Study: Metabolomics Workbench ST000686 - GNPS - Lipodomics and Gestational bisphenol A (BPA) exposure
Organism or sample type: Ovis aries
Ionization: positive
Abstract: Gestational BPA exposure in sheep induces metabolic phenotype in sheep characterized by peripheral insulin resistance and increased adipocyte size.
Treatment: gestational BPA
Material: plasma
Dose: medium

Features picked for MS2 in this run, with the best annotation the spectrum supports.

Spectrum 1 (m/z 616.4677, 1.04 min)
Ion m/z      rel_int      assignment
89.0598      3            C4H9O2+
104.1061     2
133.0855     7            C6H13O3+
177.1098     1
230.2475     1            C14H32NO+
371.2214     1
453.1656     1
459.2797     13           C20H43O11+ (loss of C10H23N)
500.2385     2
556.2668     5
557.0842     2
557.1648     5
599.4345     13           C30H63O11+ (loss of NH3)
616.4619     100          C30H66NO11+ precursor
Assignment: C30H66NO11+; most likely C30H62O11 as [M+NH4]+. No structure assigned.
Ranked candidates for C30H62O11 [M+NH4]+: CCCCCCCCCCOCCOCCOCCOCCOCCOCCOCCOCCOCCOCCO: 0.45; CCCCCCC(CCC)OCCOCCOCCOCCOCCOCCOCCOCCOCCOCCO: 0.05; other: 0.50

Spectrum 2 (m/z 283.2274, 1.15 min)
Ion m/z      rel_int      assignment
79.0520      21
102.9690     23
135.0795     19           C9H11O+ (loss of C8H20O2)
173.1326     27
205.1948     46           C15H25+ (loss of C2H6O3)
215.1795     19           C16H23+ (loss of CH8O3)
233.1888     24           C16H25O+ (loss of CH6O2)
241.2145     20           C15H29O2+ (loss of C2H2O)
247.2374     23
251.2008     100          C16H27O2+ (loss of CH4O)
265.2167     46           C17H29O2+ (loss of H2O)
265.2468     42
267.1655     21
283.2246     89           C17H31O3+ precursor
Assignment: The ion is C17H31O3+.
Ranked candidates for C17H30O3 [M+H]+: 3-oxo-2-pentylcyclopentane-1-hexanoic acid methyl ester, CCCCCC1C(=O)CCC1CCCCCC(=O)OC: 0.06; methyl 2-(8-cyclopentyloctyl)oxirane-2-carboxylate, COC(=O)C1(CCCCCCCCC2CCCC2)CO1: 0.04; C=C(CC=CCCCCCCCC(=O)OC)C(C)(C)O: 0.03; other: 0.87

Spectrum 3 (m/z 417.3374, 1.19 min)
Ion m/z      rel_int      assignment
119.0853     12           C9H11+
120.0869     9
121.0912     4
133.1003     3            C10H13+
149.0939     4
159.1162     3            C12H15+
161.0994     3
173.1298     3
177.1254     4
269.1891     4
271.2012     3
381.3126     25           C27H41O+ (loss of 2 H2O)
399.3250     18           C27H43O2+ (loss of H2O)
417.3352     100          C27H45O3+ precursor
Assignment: The ion is C27H45O3+. Class: Steroids and steroid derivatives.
Ranked candidates for C27H44O3 [M+H]+: Calcitriol, C=C1C(=CC=C2CCCC3(C)C2CCC3C(C)CCCC(C)(C)O)CC(O)CC1O: 0.27; Secalciferol, C=C1CCC(O)CC1=CC=C1CCCC2(C)C1CCC2C(C)CCC(O)C(C)(C)O: 0.19; epoxy-7alpha-hydroxycholesterol, CC(CCC1OC1(C)C)C1CCC2C3C(O)C=C4CC(O)CCC4(C)C3CCC12C: 0.16; 1alpha,25-Dihydroxy-previtamin D3, CC1=C(C=CC2=CCCC3(C)C2CCC3C(C)CCCC(C)(C)O)CC(O)CC1O: 0.11; Tacalcitol, C=C1C(=CC=C2CCCC3(C)C2CCC3C(C)CCC(O)C(C)C)CC(O)CC1O: 0.07; other: 0.20
